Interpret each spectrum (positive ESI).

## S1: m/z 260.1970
- s 33-100%: 84.081 [C5H10N+ loss of C7H16N2O3] / 86.097 [C5H12N+ loss of C7H14N2O3]
- m 8-33%: 72.081 [C4H10N+ loss of C8H16N2O3] / 129.102 [C6H13N2O+ loss of C6H13NO2] / 130.087 [C6H12NO2+ loss of C6H14N2O] / 136.076 [C8H10NO+ loss of C4H16N2O2] / 143.118 [C7H15N2O+ loss of C5H11NO2] / 147.113 [C6H15N2O2+ loss of C6H11NO] / 148.061 / 243.170 [C12H23N2O3+ loss of NH3] / 244.118 / 260.197 [C12H26N3O3+ (precursor)]
- w 0-8%: 146.093 [C5H12N3O2+ loss of C7H14O] / 165.055
C12H26N3O3+; most likely C12H25N3O3 as [M+H]+. No structure assigned. Observed at 0.3 min.
Structure candidates for C12H25N3O3 [M+H]+, most likely first: isoleucyl-lysine, CCC(C)C(N)C(=O)NC(CCCCN)C(=O)O (17%); leucyllysine, CC(C)CC(N)C(=O)NC(CCCCN)C(=O)O (10%); H-Lys-Leu-OH, CC(C)CC(NC(=O)C(N)CCCCN)C(=O)O (4%); Lysyl-Isoleucine, CCC(C)C(NC(=O)C(N)CCCCN)C(=O)O (4%); none of these (65%)

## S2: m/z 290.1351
- s 33-100%: 146.093 [C5H12N3O2+ loss of C6H8O4] / 290.135 [C11H20N3O6+ (precursor)]
- m 8-33%: 70.065 [C4H8N+] / 72.081 [C4H10N+] / 86.097 [C5H12N+] / 129.102 [C6H13N2O+ loss of C5H7NO5] / 143.118 [C7H15N2O+ loss of C4H5NO5] / 157.134 [C8H17N2O+ loss of C3H3NO5] / 159.028 [C4H5N3O4+•] / 160.097 [C7H14NO3+ loss of C4H6N2O3] / 173.129 [C8H17N2O2+ loss of C3H3NO4] / 200.049 / 201.124 [C9H17N2O3+ loss of C2H3NO3] / 258.109 [C10H16N3O5+ loss of CH4O]
C11H20N3O6+; most likely C11H19N3O6 as [M+H]+. No structure assigned. Observed at 0.4 min.

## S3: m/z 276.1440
- s 33-100%: 138.055 [C7H8NO2+ loss of C5H14O4]
- m 8-33%: 84.045 [C4H6NO+ loss of C8H16O5] / 86.097 [C5H12N+ loss of C7H10O6] / 88.039 [C3H6NO2+ loss of C9H16O4] / 126.055 [C6H8NO2+ loss of C6H14O4] / 132.102 [C6H14NO2+ loss of C6H8O4] / 139.059 / 144.066 [C6H10NO3+ loss of C6H12O3] / 168.066 / 186.076 [C8H12NO4+ loss of C4H10O2] / 212.128 [C11H18NO3+ loss of CH2O2 + H2O] / 230.139 [C11H20NO4+ loss of CH2O2] / 258.134 [C12H20NO5+ loss of H2O] / 276.144 [C12H22NO6+ (precursor)]
The ion is C12H22NO6+. Observed at 0.4 min.
Structure candidates for C12H23NO7 [M+H-H2O]+, most likely first: CC(C)CC(NC(C=O)C(O)C(O)C(O)CO)C(=O)O (24%); CC(C)CC(NCC(=O)C(O)C(O)C(O)CO)C(=O)O (6%); none of these (70%)

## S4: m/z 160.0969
- s 33-100%: 98.060 [C5H8NO+ loss of C2H6O2] / 101.060 [C5H9O2+ loss of C2H5NO] / 142.087 [C7H12NO2+ loss of H2O]
- m 8-33%: 60.081 [C3H10N+ loss of C4H4O3] / 81.017 / 86.060 [C4H8NO+ loss of C3H6O2] / 124.076 [C7H10NO+ loss of 2 H2O] / 143.090 / 160.097 [C7H14NO3+ (precursor)]
- w 0-8%: 70.065 [C4H8N+ loss of C3H6O3] / 79.021 / 86.097 [C5H12N+ loss of C2H2O3] / 116.053 / 142.123
The ion is C7H14NO3+. Observed at 0.4 min.

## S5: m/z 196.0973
- s 33-100%: 96.044 [C5H6NO+ loss of C5H8O2] / 101.060 [C5H9O2+ loss of C5H5NO] / 196.097 [C10H14NO3+ (precursor)]
- m 8-33%: 55.055 [C4H7+ loss of C6H7NO3] / 83.049 [C5H7O+ loss of C5H7NO2]
- w 0-8%: 56.058 / 59.050 [C3H7O+ loss of C7H7NO2] / 81.034 [C5H5O+ loss of C5H9NO2] / 87.044 / 97.048 / 102.063 / 110.060
The ion is C10H14NO3+. Observed at 0.4 min.
Structure candidates for C10H13NO3 [M+H]+, most likely first: 5-(4-oxo-1-pyridinyl)pentanoic acid, O=C(O)CCCCn1ccc(=O)cc1 (14%); O=C([O-])CCCC[n+]1cccc(O)c1 (in silico) (3%); none of these (83%)

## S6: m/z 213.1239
- s 33-100%: 70.065 [C4H8N+ loss of C6H9NO3] / 213.124 [C10H17N2O3+ (precursor)]
- m 8-33%: 116.071 [C5H10NO2+ loss of C5H7NO] / 195.113 [C10H15N2O2+ loss of H2O] / 196.109
- w 0-8%: 84.081 [C5H10N+ loss of C5H7NO3] / 86.097 [C5H12N+ loss of C5H5NO3] / 87.044 [C4H7O2+ loss of C6H10N2O] / 101.060 [C5H9O2+ loss of C5H8N2O] / 113.964 / 168.066 [C8H10NO3+ loss of C2H7N] / 194.082 / 195.077 / 197.093 [C9H13N2O3+ loss of CH4]
C10H17N2O3+; most likely C10H16N2O3 as [M+H]+. No structure assigned. Likely class: Carboxylic acids and derivatives. Observed at 0.4 min.
Structure candidates for C10H16N2O3 [M+H]+, most likely first: Pro-Pro, O=C(O)C1CCCN1C(=O)C1CCCN1 (26%); none of these (74%)

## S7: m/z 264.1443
- s 33-100%: 200.129 [C10H18NO3+ loss of CH2O2 + H2O] / 228.123 [C11H18NO4+ loss of 2 H2O] / 246.134 [C11H20NO5+ loss of H2O]
- m 8-33%: 86.097 [C5H12N+ loss of C6H10O6] / 122.071 / 131.058 / 182.118 [C10H16NO2+ loss of CH6O4] / 201.132 / 218.139 [C10H20NO4+ loss of CH2O2] / 229.127 / 247.137
- w 0-8%: 132.102 [C6H14NO2+ loss of C5H8O4] / 164.107 [C10H14NO+ loss of CH8O5] / 210.113 [C11H16NO3+ loss of 3 H2O]
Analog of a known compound (CC(C)CC(NC(C=O)C(O)C(O)C(O)CO)C(=O)O); mass difference -30.0106, -CH2O. So [M+H]+ of C11H21NO6. The link is tentative. Observed at 0.4 min.

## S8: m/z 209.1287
- s 33-100%: 86.097 [C5H12N+ loss of C6H5NO2] / 101.060 [C5H9O2+ loss of C6H8N2] / 132.102 [C6H14NO2+ loss of C5H3N]
- m 8-33%: 55.055 [C4H7+ loss of C7H10N2O2] / 83.049 [C5H7O+ loss of C6H10N2O] / 109.076 [C6H9N2+ loss of C5H8O2] / 110.060 [C6H8NO+ loss of C5H9NO] / 111.055 [C5H7N2O+ loss of C6H10O] / 209.129 [C11H17N2O2+ (precursor)]
- w 0-8%: 59.050 [C3H7O+ loss of C8H10N2O] / 87.100 / 150.055 [C8H8NO2+ loss of C3H9N] / 162.091 / 192.066
Tentative composition C11H17N2O2+. Observed at 0.4 min.

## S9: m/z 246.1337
- s 33-100%: 86.096 [C5H12N+ loss of C6H8O5] / 183.113 / 200.129 [C10H18NO3+ loss of CH2O2] / 228.123 [C11H18NO4+ loss of H2O]
- m 8-33%: 72.081 [C4H10N+ loss of C7H10O5] / 84.044 [C4H6NO+ loss of C7H14O4] / 118.086 [C5H12NO2+ loss of C6H8O3] / 129.102 / 131.058 / 182.118 [C10H16NO2+ loss of CH2O2 + H2O] / 201.132 / 218.139 [C10H20NO4+ loss of CO] / 229.118 / 246.134 [C11H20NO5+ (precursor)]
The ion is C11H20NO5+. Observed at 0.4 min.

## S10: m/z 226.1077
- s 33-100%: 101.060 [C5H9O2+ loss of C6H7NO2] / 111.044 [C6H7O2+ loss of C5H9NO2] / 208.097 [C11H14NO3+ loss of H2O] / 226.108 [C11H16NO4+ (precursor)]
- m 8-33%: 55.055 [C4H7+ loss of C7H9NO4] / 70.065 [C4H8N+ loss of C7H8O4] / 83.049 [C5H7O+ loss of C6H9NO3] / 108.044 [C6H6NO+ loss of C5H10O3] / 126.055 [C6H8NO2+ loss of C5H8O2] / 167.070 [C9H11O3+ loss of C2H5NO] / 181.097 / 209.092
- w 0-8%: 87.044 [C4H7O2+ loss of C7H9NO2] / 177.055 [C10H9O3+ loss of CH7NO]
C11H16NO4+; most likely C11H15NO4 as [M+H]+. No structure assigned. Observed at 0.4 min.

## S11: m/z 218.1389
- s 33-100%: 101.060 [C5H9O2+ loss of C5H11NO2] / 218.139 [C10H20NO4+ (precursor)]
- m 8-33%: 55.055 [C4H7+ loss of C6H13NO4] / 72.081 [C4H10N+ loss of C6H10O4] / 74.060 [C3H8NO+ loss of C7H12O3] / 84.081 [C5H10N+ loss of C5H10O4] / 88.039 [C3H6NO2+ loss of C7H14O2] / 114.055 [C5H8NO2+ loss of C5H12O2] / 118.086 [C5H12NO2+ loss of C5H8O2] / 158.118 [C8H16NO2+ loss of C2H4O2] / 162.058 / 172.043 / 182.118 [C10H16NO2+ loss of 2 H2O] / 200.129 [C10H18NO3+ loss of H2O]
The ion is C10H20NO4+. Observed at 0.4 min.

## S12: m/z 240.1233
- s 33-100%: 140.071 [C7H10NO2+ loss of C5H8O2] / 240.123 [C12H18NO4+ (precursor)]
- m 8-33%: 55.055 [C4H7+ loss of C8H11NO4] / 101.060 [C5H9O2+ loss of C7H9NO2] / 111.044 [C6H7O2+ loss of C6H11NO2] / 140.035 [C6H6NO3+ loss of C6H12O] / 224.091 [C11H14NO4+ loss of CH4] / 224.103
- w 0-8%: 83.049 [C5H7O+ loss of C7H11NO3] / 110.060 [C6H8NO+ loss of C6H10O3] / 122.060 [C7H8NO+ loss of C5H10O3] / 124.040 [C6H6NO2+ loss of C6H12O2] / 136.076 [C8H10NO+ loss of C4H8O3] / 182.082 [C9H12NO3+ loss of C3H6O]
C12H18NO4+; most likely C12H17NO4 as [M+H]+. No structure assigned. Observed at 0.4 min.
